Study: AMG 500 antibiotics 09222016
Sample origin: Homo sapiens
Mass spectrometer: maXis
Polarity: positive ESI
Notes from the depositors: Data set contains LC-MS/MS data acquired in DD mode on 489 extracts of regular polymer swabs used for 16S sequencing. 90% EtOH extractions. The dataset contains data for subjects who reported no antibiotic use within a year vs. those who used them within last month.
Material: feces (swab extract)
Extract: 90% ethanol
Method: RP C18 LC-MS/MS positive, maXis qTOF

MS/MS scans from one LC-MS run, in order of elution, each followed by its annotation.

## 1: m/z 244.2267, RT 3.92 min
Dominant (50-100%): 202.217 [C12H28NO+ loss of C2H2O]
Intermediate (15-50%): 203.219 226.217 [C14H28NO+ loss of H2O] 244.228 [C14H30NO2+ precursor]
Minor (0-15%): 87.044 [C4H7O2+] 124.089 137.101 143.085 169.085 184.207 [C12H26N+ loss of C2H4O2] 185.095 204.815
Best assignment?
C14H30NO2+; most likely C14H29NO2 as [M+H]+. No structure assigned. Class: Carboxylic acids and derivatives. Confidence 0.95.
Ranked candidates for C14H29NO2 [M+H]+: CCCCCCCCCCN(CCO)C(C)=O (in silico), p=21%; something else, p=79%

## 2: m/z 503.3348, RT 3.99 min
Dominant (50-100%): 201.164 [C15H21+] 203.182 457.332 [C29H45O4+ loss of CH2O2]
Intermediate (15-50%): 81.073 95.084 [C7H11+] 119.085 [C9H11+] 121.062 123.115 [C9H15+] 129.072 131.088 133.089 145.097 157.100 [C12H13+] 159.118 163.152 175.148 [C13H19+] 189.126 [C13H17O+] 189.167 191.143 [C13H19O+] 202.167 204.180 217.121 [C14H17O2+] 263.203 393.310 395.337 411.327 [C28H43O2+ loss of C2H4O4] 412.330 433.194 439.318 [C29H43O3+ loss of CH2O2 + H2O] 440.336 455.324
Minor (0-15%): 103.075 [C5H11O2+] 116.063 137.065 163.079 197.113
Identity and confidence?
Ion formula C30H47O6+; adduct and structure open. Confidence 0.98.

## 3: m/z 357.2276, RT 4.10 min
Dominant (50-100%): 177.164 [C13H21+]
Intermediate (15-50%): 79.055 [C6H7+] 81.071 [C6H9+] 93.072 95.089 107.086 [C8H11+] 109.102 [C8H13+] 121.101 [C9H13+] 135.119 149.133 [C11H17+] 178.168
Minor (0-15%): 91.054 [C7H7+] 105.045 105.075 108.089 122.998 136.121 139.112 [C9H15O+] 141.124 161.132 [C12H17+] 163.147 [C12H19+] 189.155 219.132 237.190 238.192 240.225 255.146 261.218 275.995 277.251 296.227 319.266 320.264 338.264 338.338 355.266
What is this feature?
C19H33O6+; most likely C19H32O6 as [M+H]+. No structure assigned. Confidence 0.93.

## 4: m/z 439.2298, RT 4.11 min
Dominant (50-100%): 299.256 [C18H35O3+] 439.229 [C21H36NaO8+ precursor]
Intermediate (15-50%): 379.208 [C19H32NaO6+ loss of C2H4O2]
Minor (0-15%): 81.072 95.086 [C7H11+] 107.085 121.101 [C9H13+] 135.115 155.014 177.162 268.264 300.259 319.185 [C17H28NaO4+] 380.213 422.267 437.248
Best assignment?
C21H36NaO8+; most likely C21H36O8 as [M+Na]+. No structure assigned. Confidence 0.97.

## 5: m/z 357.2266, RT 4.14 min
Dominant (50-100%): 81.070 [C6H9+] 95.085 [C7H11+] 135.116 [C10H15+] 177.164 [C13H21+]
Intermediate (15-50%): 91.053 [C7H7+] 93.068 [C7H9+] 107.085 [C8H11+] 109.100 119.084 [C9H11+] 121.101 [C9H13+] 149.132 [C11H17+] 175.150 178.164 235.216 237.186 [C15H25O2+] 355.205
Minor (0-15%): 79.055 [C6H7+] 108.091 109.065 [C7H9O+] 113.034 123.119 124.121 147.117 [C11H15+] 153.125 168.055 181.159 [C12H21O+] 191.137 229.110 297.208 [C17H29O4+ loss of C2H4O2] 305.250 319.254 333.191 337.353 341.712 355.240 355.267
What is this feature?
C19H33O6+; most likely C19H32O6 as [M+H]+. No structure assigned. Confidence 0.91.

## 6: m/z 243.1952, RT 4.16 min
Dominant (50-100%): 81.071 [C6H9+] 95.086 [C7H11+] 109.100 [C8H13+] 179.178 [C13H23+ loss of CH2O2 + H2O] 189.164 [C14H21+ loss of 3 H2O] 207.173 [C14H23O+ loss of 2 H2O]
Intermediate (15-50%): 123.118 [C9H15+] 137.101 137.134 208.176 225.183 [C14H25O2+ loss of H2O]
Minor (0-15%): 83.087 85.085 85.101 [C6H13+] 88.079 97.064 [C6H9O+] 97.097 107.084 [C8H11+] 111.099 119.084 121.103 123.083 127.094 133.105 138.097 141.127 [C9H17O+] 147.122 149.135 151.115 161.133 [C12H17+ loss of C2H10O3] 178.125 180.181 181.190 190.167 207.099 226.174
Identity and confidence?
C14H27O3+; most likely C14H26O3 as [M+H]+. No structure assigned. Confidence 0.96.

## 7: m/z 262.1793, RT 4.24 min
Dominant (50-100%): 229.148 244.168 [C16H22NO+ loss of H2O] 262.178 [C16H24NO2+ precursor]
Intermediate (15-50%): 245.176
Minor (0-15%): 81.069 [C6H9+] 157.106 172.078 173.083 174.093 [C11H12NO+ loss of C5H12O] 184.082 187.103 189.112 203.113 204.184 214.122 [C14H16NO+ loss of C2H8O] 230.148 233.118 253.185
What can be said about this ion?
C16H24NO2+; most likely C16H23NO2 as [M+H]+. No structure assigned. Confidence 0.92.

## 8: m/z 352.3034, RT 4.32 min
Dominant (50-100%): 195.122 [C8H19O5+]
Intermediate (15-50%): 89.060 133.086 335.278 [C18H39O5+ loss of NH3]
Minor (0-15%): 85.100 [C6H13+] 95.086 [C7H11+] 119.086 122.100 141.160 151.095 [C6H15O4+] 177.109 196.127 291.188 332.266 350.241 350.280
Annotation?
C18H42NO5+; most likely C18H38O5 as [M+NH4]+. No structure assigned. Class: Organooxygen compounds. Confidence 0.95.
Ranked candidates for C18H38O5 [M+NH4]+: 2-[2-[2-(2-decoxyethoxy)ethoxy]ethoxy]ethanol, CCCCCCCCCCOCCOCCOCCOCCO, p=49%; 2-[2-[2-[2-(2-methylnonoxy)ethoxy]ethoxy]ethoxy]ethanol, CCCCCCCC(C)COCCOCCOCCOCCO, p=6%; 2-[2-[2-[2-(8-methylnonoxy)ethoxy]ethoxy]ethoxy]ethanol, CC(C)CCCCCCCOCCOCCOCCOCCO, p=6%; 2-[2-[2-[2-(2-propylheptoxy)ethoxy]ethoxy]ethoxy]ethanol, CCCCCC(CCC)COCCOCCOCCOCCO, p=4%; something else, p=35%

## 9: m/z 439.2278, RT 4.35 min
Dominant (50-100%): 439.228 [C21H36NaO8+ precursor]
Intermediate (15-50%): 177.162 379.206 [C19H32NaO6+ loss of C2H4O2]
Minor (0-15%): 77.039 79.053 [C6H7+] 81.071 [C6H9+] 83.086 [C6H11+] 89.058 [C4H9O2+] 95.086 [C7H11+] 97.100 [C7H13+] 107.085 [C8H11+] 121.100 133.083 135.118 147.112 149.134 177.110 178.166 179.145 185.186 221.136 239.151 259.167 [C15H24NaO2+] 283.176 [C12H27O7+] 297.206 319.187 [C17H28NaO4+] 320.188 335.182 357.236 377.227 [C20H34NaO5+ loss of CH2O3] 380.211 381.217 423.325 423.360 424.332 437.247
What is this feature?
C21H36NaO8+; most likely C21H36O8 as [M+Na]+. No structure assigned. Class: Carboxylic acids and derivatives. Confidence 0.95.

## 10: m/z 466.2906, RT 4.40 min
Dominant (50-100%): 325.272 [C20H37O3+]
Intermediate (15-50%): 326.275
Minor (0-15%): 149.094 155.010 189.126 [C13H17O+] 216.062 [C5H15NO6P+] 251.236 [C17H31O+] 294.278 [C19H36NO+] 405.235 411.360 448.279 464.349 466.290 [C22H45NO7P+ precursor]
Which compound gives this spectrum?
lysophosphatidylethanolamine; LPE 17:1; C22H44NO7P; [M+H]+.

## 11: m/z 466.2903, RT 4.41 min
Dominant (50-100%): 325.272 [C20H37O3+]
Intermediate (15-50%): 326.276
Minor (0-15%): 81.069 149.095 [C10H13O+] 155.009 175.109 189.127 [C13H17O+] 203.143 216.062 [C5H15NO6P+] 251.238 294.278 [C19H36NO+] 295.283 405.232 411.359 448.279 463.267 464.348 466.290 [C22H45NO7P+ precursor]
Annotation?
[M+H]+ of LPE 17:1, C22H44NO7P (rule-based lipid annotation).

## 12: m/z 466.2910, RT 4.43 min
Dominant (50-100%): 325.273 [C20H37O3+]
Intermediate (15-50%): 149.094 189.126 [C13H17O+] 464.353
Minor (0-15%): 81.069 [C6H9+] 93.070 155.007 160.113 [C11H14N+] 190.128 216.065 294.276 326.271 [C19H36NO3+] 353.158 405.235 407.237 411.362 448.277 463.266 464.272 466.294 [C22H45NO7P+ precursor]
What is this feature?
[M+H]+ of LPE 17:1, C22H44NO7P (rule-based lipid annotation). Double-bond position and branching are not determined.

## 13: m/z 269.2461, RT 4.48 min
Dominant (50-100%): 81.070 [C6H9+] 95.086 [C7H11+]
Intermediate (15-50%): 79.056 83.085 [C6H11+] 87.044 [C4H7O2+] 93.069 [C7H9+] 97.099 109.100 [C8H13+] 123.116 [C9H15+] 135.115 149.134
Minor (0-15%): 85.065 [C5H9O+] 85.100 88.047 101.061 [C5H9O2+] 107.086 [C8H11+] 111.079 [C7H11O+] 113.098 118.918 122.105 124.119 133.104 134.998 136.931 137.136 151.151 154.953 159.117 163.143 225.217 228.976 233.225 [C17H29+ loss of 2 H2O] 244.953 251.242 252.241 258.857
Best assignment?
Ion formula C17H33O2+; adduct and structure open. Confidence 1.00.

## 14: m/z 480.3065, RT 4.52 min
Dominant (50-100%): 165.091 [C10H13O2+] 339.287 [C21H39O3+]
Intermediate (15-50%): 340.290 425.340
Minor (0-15%): 81.071 83.085 89.060 95.086 97.100 [C7H13+] 109.101 [C8H13+] 121.098 123.117 133.086 [C6H13O3+] 137.096 [C9H13O+] 137.131 166.094 175.114 189.125 191.105 203.106 231.135 308.292 443.348 444.350
What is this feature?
[M+H]+ of LPE 18:1, C23H46NO7P (rule-based lipid annotation).

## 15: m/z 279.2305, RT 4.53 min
Dominant (50-100%): 81.071 [C6H9+] 95.086 [C7H11+] 109.101 [C8H13+] 123.116 [C9H15+] 279.230 [C18H31O2+ precursor]
Intermediate (15-50%): 121.100 [C9H13+] 135.116 [C10H15+] 137.134 [C10H17+] 149.133 [C11H17+] 179.142 [C12H19O+] 181.119 195.137 [C12H19O2+ loss of C6H12] 209.150 223.170 [C14H23O2+ loss of C4H8] 261.222 [C18H29O+ loss of H2O]
Minor (0-15%): 82.072 83.084 91.055 [C7H7+] 96.088 97.102 [C7H13+] 108.089 123.080 [C8H11O+] 138.134 141.091 [C8H13O2+] 147.116 [C11H15+] 148.925 151.112 [C10H15O+] 151.148 [C11H19+] 159.121 162.136 164.078 165.049 177.127 [C12H17O+] 201.168 260.137 277.703
Annotation?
Ion formula C18H31O2+; adduct and structure open. Class: Fatty Acyls. Confidence 1.00.

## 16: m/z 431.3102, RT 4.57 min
Dominant (50-100%): 106.050 [C3H8NO3+] 145.061 [C5H9N2O3+] 269.188 326.266 [C19H36NO3+] 413.298 [C22H41N2O5+ loss of H2O] 429.295
Intermediate (15-50%): 95.085 [C7H11+] 97.102 [C7H13+] 116.035 [C4H6NO3+] 135.118 137.045 [C4H9O5+] 145.100 [C11H13+] 156.093 161.132 [C12H17+] 163.076 [C10H11O2+] 173.130 189.127 [C13H17O+] 251.236 [C17H31O+] 271.208 298.276 [C18H36NO2+] 395.288 [C22H39N2O4+ loss of 2 H2O] 411.292
Minor (0-15%): 81.072 83.086 [C6H11+] 123.081 [C8H11O+] 131.085 [C10H11+] 133.099 143.088 151.074 [C9H11O2+] 163.148 [C12H19+] 255.197 [C15H27O3+] 270.192 308.261 [C19H34NO2+] 355.261 [C19H35N2O4+ loss of C3H8O2] 415.304 431.308 [C22H43N2O6+ precursor]
Identity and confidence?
C22H43N2O6+; most likely C22H42N2O6 as [M+H]+. No structure assigned. Class: Carboxylic acids and derivatives. Confidence 0.96.
Ranked candidates for C22H42N2O6 [M+H]+: N-3-hydroxy-13-methyl-hexadecanoyl glycyl-serine, CC(C)CCCCCCCCCCCC(O)CC(=O)NCC(=O)NC(CO)C(=O)O, p=20%; CCCCCCCCCCCCCCC(O)CC(=O)NCC(=O)NC(CO)C(=O)O (in silico), p=4%; CCCC(C)CCCCCCCCCC(O)CC(=O)NCC(=O)NC(CO)C(=O)O, p=3%; something else, p=73%

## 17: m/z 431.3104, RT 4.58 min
Dominant (50-100%): 106.050 [C3H8NO3+] 145.060 [C5H9N2O3+] 326.266 [C19H36NO3+] 355.263 395.292 [C22H39N2O4+ loss of 2 H2O] 413.303 [C22H41N2O5+ loss of H2O] 429.295
Intermediate (15-50%): 109.100 137.048 159.116 [C12H15+] 163.071 [C5H11N2O4+] 251.237 [C17H31O+] 269.191 [C19H25O+] 270.194 298.269 308.257 [C19H34NO2+] 309.253 [C18H33N2O2+] 327.269 411.291 414.307
Minor (0-15%): 95.087 121.098 131.086 [C10H11+] 133.087 135.080 [C9H11O+] 145.100 [C11H13+] 146.065 163.148 [C12H19+] 191.103 [C7H15N2O4+] 245.152 280.260 310.260 337.251 [C19H33N2O3+ loss of C3H10O3] 396.290 397.309 415.276
What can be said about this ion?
C22H43N2O6+; most likely C22H42N2O6 as [M+H]+. No structure assigned. Class: Carboxylic acids and derivatives. Confidence 0.95.
Ranked candidates for C22H42N2O6 [M+H]+: N-3-hydroxy-13-methyl-hexadecanoyl glycyl-serine, CC(C)CCCCCCCCCCCC(O)CC(=O)NCC(=O)NC(CO)C(=O)O, p=20%; CCCCCCCCCCCCCCC(O)CC(=O)NCC(=O)NC(CO)C(=O)O (in silico), p=4%; CCCC(C)CCCCCCCCCC(O)CC(=O)NCC(=O)NC(CO)C(=O)O, p=3%; something else, p=73%

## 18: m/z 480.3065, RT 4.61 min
Dominant (50-100%): 339.288 [C21H39O3+]
Intermediate (15-50%): 340.292
Minor (0-15%): 155.010 165.089 216.062 [C5H15NO6P+] 308.293 [C20H38NO+] 419.253 [C21H40O6P+ loss of C2H7NO] 462.297 [C23H45NO6P+ loss of H2O] 480.306 [C23H47NO7P+ precursor]
What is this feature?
Level 3: LPE 18:1 | C23H46NO7P | [M+H]+.
